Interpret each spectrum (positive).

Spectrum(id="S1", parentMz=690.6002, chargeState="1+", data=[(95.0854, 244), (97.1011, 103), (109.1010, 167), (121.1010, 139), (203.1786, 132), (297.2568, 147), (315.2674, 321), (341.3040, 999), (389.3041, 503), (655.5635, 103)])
Fragments are those of a diacylglycerol. Mass fits DG 18:0_22:4, C43H76O5, as [M+NH4]+. RT = 63.0 min.
Peaks:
95.0854 = C7H11+
97.1011 = C7H13+
109.1010 = C8H13+
121.1010 = C9H13+
203.1786 = C15H23+
297.2568 = C22H33+
315.2674 = C22H35O+
341.3040 = C21H41O3+
389.3041 = C25H41O3+
655.5635 = C43H75O4+

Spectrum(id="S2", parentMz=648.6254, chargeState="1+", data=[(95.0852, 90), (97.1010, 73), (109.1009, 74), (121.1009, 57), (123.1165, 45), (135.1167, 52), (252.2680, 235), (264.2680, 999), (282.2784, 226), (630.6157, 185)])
Level 3: Cer 18:1;O2/24:1 | C42H81NO3 | [M+H]+. Double-bond positions are not determined. RT = 63.6 min.
Peaks:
95.0852 = C7H11+
97.1010 = C7H13+
109.1009 = C8H13+
121.1009 = C9H13+
123.1165 = C9H15+
135.1167 = C10H15+
252.2680 = C17H34N+
264.2680 = C18H34N+
282.2784 = C18H36NO+
630.6157 = C42H80NO2+

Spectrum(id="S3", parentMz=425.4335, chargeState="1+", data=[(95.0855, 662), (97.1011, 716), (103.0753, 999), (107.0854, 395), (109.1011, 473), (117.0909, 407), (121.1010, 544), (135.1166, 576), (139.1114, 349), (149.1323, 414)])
Composition C28H57O2+; not identified further. RT = 63.6 min.
Peaks:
95.0855 = C7H11+
97.1011 = C7H13+
103.0753 = C5H11O2+
107.0854 = C8H11+
109.1011 = C8H13+
117.0909 = C6H13O2+
121.1010 = C9H13+
135.1166 = C10H15+
139.1114 = C9H15O+
149.1323 = C11H17+

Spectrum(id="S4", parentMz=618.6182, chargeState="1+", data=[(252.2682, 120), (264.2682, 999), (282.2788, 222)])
Level 3: Cer 18:1;O2/23:0 | C41H81NO3 | [M+H-H2O]+. RT = 62.2 min.
Peaks:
252.2682 = C17H34N+
264.2682 = C18H34N+
282.2788 = C18H36NO+

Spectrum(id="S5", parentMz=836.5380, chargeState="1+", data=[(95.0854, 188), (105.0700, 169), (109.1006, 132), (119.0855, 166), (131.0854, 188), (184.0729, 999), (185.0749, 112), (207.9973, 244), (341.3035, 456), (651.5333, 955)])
Fragments are those of a phosphatidylserine. Mass fits PS 40:6, C46H78NO10P, as [M+H]+. RT = 62.0 min.
Peaks:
95.0854 = C7H11+
105.0700 = C8H9+
109.1006 = C8H13+
119.0855 = C9H11+
131.0854 = C10H11+
341.3035 = C21H41O3+

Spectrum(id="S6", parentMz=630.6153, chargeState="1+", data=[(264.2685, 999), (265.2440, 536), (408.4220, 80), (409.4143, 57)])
ceramide; Cer 18:1;O2/24:1; C42H81NO3; [M+H-H2O]+. RT = 62.7 min.
Peaks:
264.2685 = C18H34N+

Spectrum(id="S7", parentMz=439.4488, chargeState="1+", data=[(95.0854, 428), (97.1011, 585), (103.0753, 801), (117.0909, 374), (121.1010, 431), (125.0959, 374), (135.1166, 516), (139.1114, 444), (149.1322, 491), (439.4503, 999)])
Composition C29H59O2+; not identified further. Class: Fatty Acyls. RT = 64.8 min.
Peaks:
95.0854 = C7H11+
97.1011 = C7H13+
103.0753 = C5H11O2+
117.0909 = C6H13O2+
121.1010 = C9H13+
125.0959 = C8H13O+
135.1166 = C10H15+
139.1114 = C9H15O+
149.1322 = C11H17+
439.4503 = precursor

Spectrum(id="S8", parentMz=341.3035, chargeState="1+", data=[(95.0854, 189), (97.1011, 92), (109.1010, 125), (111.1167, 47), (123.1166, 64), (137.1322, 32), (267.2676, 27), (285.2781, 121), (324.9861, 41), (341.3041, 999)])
Composition C21H41O3+; not identified further. Class: Glycerolipids. RT = 63.5 min.
Peaks:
95.0854 = C7H11+
97.1011 = C7H13+
109.1010 = C8H13+
111.1167 = C8H15+
123.1166 = C9H15+
137.1322 = C10H17+
267.2676 = C18H35O+
285.2781 = C18H37O2+
341.3041 = precursor

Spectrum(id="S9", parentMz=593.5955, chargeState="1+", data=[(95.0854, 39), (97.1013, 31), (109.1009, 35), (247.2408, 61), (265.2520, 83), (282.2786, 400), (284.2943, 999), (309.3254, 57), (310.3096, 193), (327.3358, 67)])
C38H77N2O2+; most likely C38H76N2O2 as [M+H]+. No structure assigned. Class: Fatty Acyls. RT = 64.5 min.
Peaks:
247.2408 = C18H31+
265.2520 = C18H33O+
282.2786 = C18H36NO+
284.2943 = C18H38NO+
309.3254 = C20H41N2+
310.3096 = C20H40NO+
327.3358 = C20H43N2O+
Structure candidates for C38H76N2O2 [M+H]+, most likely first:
N-[1-(octadecanoylamino)ethyl]octadecanamide, CCCCCCCCCCCCCCCCCC(=O)NC(C)NC(=O)CCCCCCCCCCCCCCCCC: 0.38
something else: 0.62

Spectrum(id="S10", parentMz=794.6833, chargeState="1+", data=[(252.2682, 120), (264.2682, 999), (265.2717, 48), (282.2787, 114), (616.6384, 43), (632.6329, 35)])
C48H92NO7+; most likely C48H93NO8 as [M+H-H2O]+. No structure assigned. Class: Sphingolipids. RT = 63.2 min.
Peaks:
252.2682 = C17H34N+
264.2682 = C18H34N+
282.2787 = C18H36NO+
616.6384 = C42H82NO+

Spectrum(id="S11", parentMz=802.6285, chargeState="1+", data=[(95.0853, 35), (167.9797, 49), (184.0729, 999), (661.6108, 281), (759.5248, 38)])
Composition C45H89NO8P+; not identified further. Class: Glycerophospholipids. RT = 63.0 min.
Peaks:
184.0729 = C5H15NO4P+
661.6108 = C43H81O4+

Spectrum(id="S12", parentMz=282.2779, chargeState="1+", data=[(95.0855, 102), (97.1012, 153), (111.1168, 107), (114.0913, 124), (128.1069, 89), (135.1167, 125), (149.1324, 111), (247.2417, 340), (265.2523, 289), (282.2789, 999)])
Composition C18H36NO+; not identified further. Class: Fatty Acyls. RT = 63.9 min.
Peaks:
95.0855 = C7H11+
97.1012 = C7H13+
111.1168 = C8H15+
114.0913 = C6H12NO+
128.1069 = C7H14NO+
135.1167 = C10H15+
149.1324 = C11H17+
247.2417 = C18H31+
265.2523 = C18H33O+
282.2789 = precursor

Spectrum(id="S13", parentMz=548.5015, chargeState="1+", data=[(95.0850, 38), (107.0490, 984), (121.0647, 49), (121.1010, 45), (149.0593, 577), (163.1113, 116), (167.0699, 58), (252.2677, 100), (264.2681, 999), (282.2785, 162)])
Level 3: Cer 18:1;O2/17:2 | C35H65NO3 | [M+H]+. RT = 61.7 min.
Peaks:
107.0490 = C7H7O+
121.0647 = C8H9O+
121.1010 = C9H13+
149.0593 = C9H9O2+
163.1113 = C11H15O+
167.0699 = C9H11O3+
252.2677 = C17H34N+
264.2681 = C18H34N+
282.2785 = C18H36NO+

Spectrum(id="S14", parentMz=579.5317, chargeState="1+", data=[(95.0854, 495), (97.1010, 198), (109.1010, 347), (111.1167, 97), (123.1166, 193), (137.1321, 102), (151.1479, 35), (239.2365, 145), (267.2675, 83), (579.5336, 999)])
Composition C37H71O4+; not identified further. Class: Glycerolipids. RT = 63.3 min.
Peaks:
95.0854 = C7H11+
97.1010 = C7H13+
109.1010 = C8H13+
111.1167 = C8H15+
123.1166 = C9H15+
137.1321 = C10H17+
151.1479 = C11H19+
239.2365 = C16H31O+
267.2675 = C18H35O+
579.5336 = precursor

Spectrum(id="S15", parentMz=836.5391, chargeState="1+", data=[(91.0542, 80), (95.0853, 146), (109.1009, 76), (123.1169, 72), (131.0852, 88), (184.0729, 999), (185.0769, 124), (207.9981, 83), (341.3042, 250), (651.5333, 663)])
[M+H]+ of PS 40:6, C46H78NO10P. RT = 65.1 min.
Peaks:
91.0542 = C7H7+
95.0853 = C7H11+
109.1009 = C8H13+
123.1169 = C9H15+
131.0852 = C10H11+
184.0729 = C5H15NO4P+
341.3042 = C21H41O3+

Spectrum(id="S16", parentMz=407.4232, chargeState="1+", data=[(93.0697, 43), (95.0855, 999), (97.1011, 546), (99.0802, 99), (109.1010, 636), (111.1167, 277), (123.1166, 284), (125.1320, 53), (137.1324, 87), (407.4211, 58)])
C28H55O+; most likely C28H54O as [M+H]+. No structure assigned. RT = 63.8 min.
Peaks:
93.0697 = C7H9+
95.0855 = C7H11+
97.1011 = C7H13+
99.0802 = C6H11O+
109.1010 = C8H13+
111.1167 = C8H15+
123.1166 = C9H15+
125.1320 = C9H17+
137.1324 = C10H17+
407.4211 = precursor

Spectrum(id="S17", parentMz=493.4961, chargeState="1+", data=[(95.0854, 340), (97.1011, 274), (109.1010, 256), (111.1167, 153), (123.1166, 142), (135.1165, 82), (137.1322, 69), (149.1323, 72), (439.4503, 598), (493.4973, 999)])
The ion is best explained as C33H65O2+. RT = 65.0 min.
Peaks:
95.0854 = C7H11+
97.1011 = C7H13+
109.1010 = C8H13+
111.1167 = C8H15+
123.1166 = C9H15+
135.1165 = C10H15+
137.1322 = C10H17+
149.1323 = C11H17+
439.4503 = C29H59O2+
493.4973 = precursor

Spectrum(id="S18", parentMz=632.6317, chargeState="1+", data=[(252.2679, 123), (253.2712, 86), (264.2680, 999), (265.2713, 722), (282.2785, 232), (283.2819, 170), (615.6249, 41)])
Composition C42H82NO2+; not identified further. Class: Sphingolipids. RT = 63.2 min.
Peaks:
252.2679 = C17H34N+
264.2680 = C18H34N+
282.2785 = C18H36NO+

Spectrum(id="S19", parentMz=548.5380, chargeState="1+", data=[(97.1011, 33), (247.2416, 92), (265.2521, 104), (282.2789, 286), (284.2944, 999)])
Composition C36H70NO2+; not identified further. Class: Fatty Acyls. RT = 64.5 min.
Peaks:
247.2416 = C18H31+
265.2521 = C18H33O+
282.2789 = C18H36NO+
284.2944 = C18H38NO+

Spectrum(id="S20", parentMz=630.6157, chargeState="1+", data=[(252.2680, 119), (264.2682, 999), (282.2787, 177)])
Lipid: Cer 18:1;O2/24:1 (C42H81NO3, [M+H-H2O]+). RT = 64.0 min.
Peaks:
252.2680 = C17H34N+
264.2682 = C18H34N+
282.2787 = C18H36NO+

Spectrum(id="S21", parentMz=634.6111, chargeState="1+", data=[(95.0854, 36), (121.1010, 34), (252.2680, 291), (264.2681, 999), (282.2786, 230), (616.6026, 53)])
Level 3: Cer 18:1;O2/23:1 | C41H79NO3 | [M+H]+. Double-bond positions are not determined. RT = 61.7 min.
Peaks:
252.2680 = C17H34N+
264.2681 = C18H34N+
282.2786 = C18H36NO+
616.6026 = C41H78NO2+

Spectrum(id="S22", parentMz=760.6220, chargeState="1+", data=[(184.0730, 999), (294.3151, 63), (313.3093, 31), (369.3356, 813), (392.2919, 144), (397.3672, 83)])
ether phosphatidylcholine; PC O-35:1; C43H86NO7P; [M+H]+. RT = 64.5 min.
Peaks:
184.0730 = C5H15NO4P+
294.3151 = C20H40N+
369.3356 = C23H45O3+
392.2919 = C20H43NO4P+
397.3672 = C25H49O3+

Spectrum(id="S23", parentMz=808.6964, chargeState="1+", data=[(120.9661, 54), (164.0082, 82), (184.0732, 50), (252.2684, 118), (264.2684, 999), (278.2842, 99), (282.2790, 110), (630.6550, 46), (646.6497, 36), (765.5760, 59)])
C49H94NO7+; most likely C49H95NO8 as [M+H-H2O]+. No structure assigned. RT = 64.2 min.
Peaks:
252.2684 = C17H34N+
264.2684 = C18H34N+
278.2842 = C19H36N+
282.2790 = C18H36NO+
630.6550 = C43H84NO+

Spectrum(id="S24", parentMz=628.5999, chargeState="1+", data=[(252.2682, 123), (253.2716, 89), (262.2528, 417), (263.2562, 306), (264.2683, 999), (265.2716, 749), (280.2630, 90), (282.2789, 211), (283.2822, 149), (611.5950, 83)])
Level 3: Cer 42:3;O2 | C42H79NO3 | [M+H-H2O]+. RT = 61.9 min.
Peaks:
252.2682 = C17H34N+
262.2528 = C18H32N+
264.2683 = C18H34N+
280.2630 = C18H34NO+
282.2789 = C18H36NO+

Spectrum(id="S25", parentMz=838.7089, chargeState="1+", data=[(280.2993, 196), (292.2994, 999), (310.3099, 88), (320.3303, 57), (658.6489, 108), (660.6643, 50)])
C50H96NO8+; most likely C50H95NO8 as [M+H]+. No structure assigned. Class: Sphingolipids. RT = 64.5 min.
Peaks:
280.2993 = C19H38N+
292.2994 = C20H38N+
310.3099 = C20H40NO+
320.3303 = C22H42N+
658.6489 = C44H84NO2+
660.6643 = C44H86NO2+

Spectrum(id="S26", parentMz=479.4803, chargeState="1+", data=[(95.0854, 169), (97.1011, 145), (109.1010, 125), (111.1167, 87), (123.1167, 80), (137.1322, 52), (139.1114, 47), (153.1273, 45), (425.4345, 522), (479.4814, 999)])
Ion formula probably C32H63O2+. RT = 63.6 min.
Peaks:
95.0854 = C7H11+
97.1011 = C7H13+
109.1010 = C8H13+
111.1167 = C8H15+
123.1167 = C9H15+
137.1322 = C10H17+
139.1114 = C9H15O+
153.1273 = C10H17O+
425.4345 = C28H57O2+
479.4814 = precursor

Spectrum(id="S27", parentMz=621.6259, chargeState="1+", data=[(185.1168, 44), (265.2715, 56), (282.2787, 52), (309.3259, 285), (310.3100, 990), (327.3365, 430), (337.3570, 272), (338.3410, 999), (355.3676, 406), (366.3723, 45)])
C40H81N2O2+; most likely C40H80N2O2 as [M+H]+. No structure assigned. RT = 64.8 min.
Peaks:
282.2787 = C18H36NO+
309.3259 = C20H41N2+
310.3100 = C20H40NO+
327.3365 = C20H43N2O+
337.3570 = C22H45N2+
338.3410 = C22H44NO+
355.3676 = C22H47N2O+
366.3723 = C24H48NO+
Structure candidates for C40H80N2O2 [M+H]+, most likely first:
CCCCCCCCCCCCCCCCCCCC(=O)NCCNC(=O)CCCCCCCCCCCCCCCCC (in silico): 0.21
something else: 0.79

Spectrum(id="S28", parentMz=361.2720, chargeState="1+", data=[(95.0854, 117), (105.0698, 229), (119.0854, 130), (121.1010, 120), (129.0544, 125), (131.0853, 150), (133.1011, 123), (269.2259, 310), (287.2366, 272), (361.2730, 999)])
Composition C23H37O3+; not identified further. RT = 61.5 min.
Peaks:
95.0854 = C7H11+
105.0698 = C8H9+
119.0854 = C9H11+
121.1010 = C9H13+
129.0544 = C6H9O3+
131.0853 = C10H11+
133.1011 = C10H13+
269.2259 = C20H29+
287.2366 = C20H31O+
361.2730 = precursor

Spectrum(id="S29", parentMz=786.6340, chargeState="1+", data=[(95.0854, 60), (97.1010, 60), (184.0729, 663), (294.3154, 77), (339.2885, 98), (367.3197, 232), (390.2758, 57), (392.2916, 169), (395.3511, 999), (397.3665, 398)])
Composition C45H89NO7P+; not identified further. Class: Glycerophospholipids. RT = 64.6 min.
Peaks:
95.0854 = C7H11+
97.1010 = C7H13+
184.0729 = C5H15NO4P+
294.3154 = C20H40N+
339.2885 = C21H39O3+
367.3197 = C23H43O3+
390.2758 = C20H41NO4P+
392.2916 = C20H43NO4P+
395.3511 = C25H47O3+
397.3665 = C25H49O3+

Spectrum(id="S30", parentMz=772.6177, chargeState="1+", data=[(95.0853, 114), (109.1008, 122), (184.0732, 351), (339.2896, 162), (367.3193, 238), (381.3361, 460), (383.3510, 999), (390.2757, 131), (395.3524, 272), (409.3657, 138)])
Composition C44H87NO7P+; not identified further. Class: Glycerophospholipids. RT = 63.5 min.
Peaks:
95.0853 = C7H11+
109.1008 = C8H13+
184.0732 = C5H15NO4P+
339.2896 = C21H39O3+
367.3193 = C23H43O3+
381.3361 = C24H45O3+
383.3510 = C24H47O3+
390.2757 = C20H41NO4P+
395.3524 = C25H47O3+
409.3657 = C26H49O3+

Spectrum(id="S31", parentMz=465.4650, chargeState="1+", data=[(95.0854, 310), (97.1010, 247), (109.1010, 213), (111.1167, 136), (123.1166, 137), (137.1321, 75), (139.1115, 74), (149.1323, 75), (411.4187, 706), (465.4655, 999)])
Level 4: C31H61O2+. RT = 62.4 min.
Peaks:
95.0854 = C7H11+
97.1010 = C7H13+
109.1010 = C8H13+
111.1167 = C8H15+
123.1166 = C9H15+
137.1321 = C10H17+
139.1115 = C9H15O+
149.1323 = C11H17+
411.4187 = C27H55O2+
465.4655 = precursor

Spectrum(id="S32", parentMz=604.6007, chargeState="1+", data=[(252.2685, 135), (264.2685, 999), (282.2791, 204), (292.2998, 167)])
Level 3: Cer 18:1;O2/22:0 | C40H79NO3 | [M+H-H2O]+. Double-bond positions are not determined. RT = 63.7 min.
Peaks:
252.2685 = C17H34N+
264.2685 = C18H34N+
282.2791 = C18H36NO+
292.2998 = C20H38N+

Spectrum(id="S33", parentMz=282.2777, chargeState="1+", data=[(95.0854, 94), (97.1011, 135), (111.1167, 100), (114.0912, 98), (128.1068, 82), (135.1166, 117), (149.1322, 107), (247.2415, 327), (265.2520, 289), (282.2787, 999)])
Composition C18H36NO+; not identified further. Class: Fatty Acyls. RT = 62.9 min.
Peaks:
95.0854 = C7H11+
97.1011 = C7H13+
111.1167 = C8H15+
114.0912 = C6H12NO+
128.1068 = C7H14NO+
135.1166 = C10H15+
149.1322 = C11H17+
247.2415 = C18H31+
265.2520 = C18H33O+
282.2787 = precursor

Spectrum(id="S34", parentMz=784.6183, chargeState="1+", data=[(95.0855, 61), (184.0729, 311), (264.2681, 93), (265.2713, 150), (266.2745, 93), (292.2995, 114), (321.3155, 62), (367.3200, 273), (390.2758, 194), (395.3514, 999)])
C45H87NO7P+; most likely C45H86NO7P as [M+H]+. No structure assigned. Class: Glycerophospholipids. RT = 62.2 min.
Peaks:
95.0855 = C7H11+
184.0729 = C5H15NO4P+
264.2681 = C18H34N+
292.2995 = C20H38N+
321.3155 = C22H41O+
367.3200 = C23H43O3+
390.2758 = C20H41NO4P+
395.3514 = C25H47O3+

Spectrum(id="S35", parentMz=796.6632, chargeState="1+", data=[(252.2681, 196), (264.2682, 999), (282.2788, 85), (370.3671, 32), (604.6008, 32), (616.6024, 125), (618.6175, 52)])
[M+H]+ of HexCer 18:1;O2/23:1, C47H89NO8 (rule-based lipid annotation). RT = 61.7 min.
Peaks:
252.2681 = C17H34N+
264.2682 = C18H34N+
282.2788 = C18H36NO+
616.6024 = C41H78NO2+
618.6175 = C41H80NO2+

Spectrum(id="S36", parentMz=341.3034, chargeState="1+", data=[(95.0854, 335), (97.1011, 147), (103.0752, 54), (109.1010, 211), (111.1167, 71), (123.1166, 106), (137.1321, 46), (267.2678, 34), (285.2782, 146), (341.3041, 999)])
Composition C21H41O3+; not identified further. Class: Glycerolipids. RT = 61.4 min.
Peaks:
95.0854 = C7H11+
97.1011 = C7H13+
103.0752 = C5H11O2+
109.1010 = C8H13+
111.1167 = C8H15+
123.1166 = C9H15+
137.1321 = C10H17+
267.2678 = C18H35O+
285.2782 = C18H37O2+
341.3041 = precursor

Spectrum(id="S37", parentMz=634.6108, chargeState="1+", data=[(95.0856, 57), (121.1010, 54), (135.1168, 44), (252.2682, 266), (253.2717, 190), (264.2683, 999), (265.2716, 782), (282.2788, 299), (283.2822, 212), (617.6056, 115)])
[M+H]+ of Cer 18:1;O2/23:1, C41H79NO3 (rule-based lipid annotation). RT = 61.5 min.
Peaks:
95.0856 = C7H11+
121.1010 = C9H13+
135.1168 = C10H15+
252.2682 = C17H34N+
264.2683 = C18H34N+
282.2788 = C18H36NO+

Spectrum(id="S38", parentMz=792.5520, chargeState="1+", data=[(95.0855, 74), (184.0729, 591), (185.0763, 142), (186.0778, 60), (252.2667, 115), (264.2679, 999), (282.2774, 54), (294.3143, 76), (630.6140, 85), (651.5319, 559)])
Composition C45H79NO8P+; not identified further. Class: Glycerophospholipids. RT = 63.0 min.
Peaks:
95.0855 = C7H11+
184.0729 = C5H15NO4P+
264.2679 = C18H34N+
294.3143 = C20H40N+

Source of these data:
Organism or sample type: Mus musculus
MS platform: LTQ Orbitrap Velos
Preparation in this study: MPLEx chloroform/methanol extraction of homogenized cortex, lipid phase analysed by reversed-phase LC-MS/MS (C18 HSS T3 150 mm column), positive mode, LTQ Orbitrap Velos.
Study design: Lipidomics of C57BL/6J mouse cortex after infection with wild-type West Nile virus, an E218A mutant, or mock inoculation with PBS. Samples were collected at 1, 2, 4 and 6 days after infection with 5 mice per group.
Extract: MPLEx chloroform/methanol, lipid phase
Strain: C57BL/6J
Time: 6 days
Method: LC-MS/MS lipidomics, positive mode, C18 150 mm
Material: brain cortex
Treatment: mock (PBS)
Data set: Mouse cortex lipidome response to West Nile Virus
Tags: omics, lipidomics, WNV
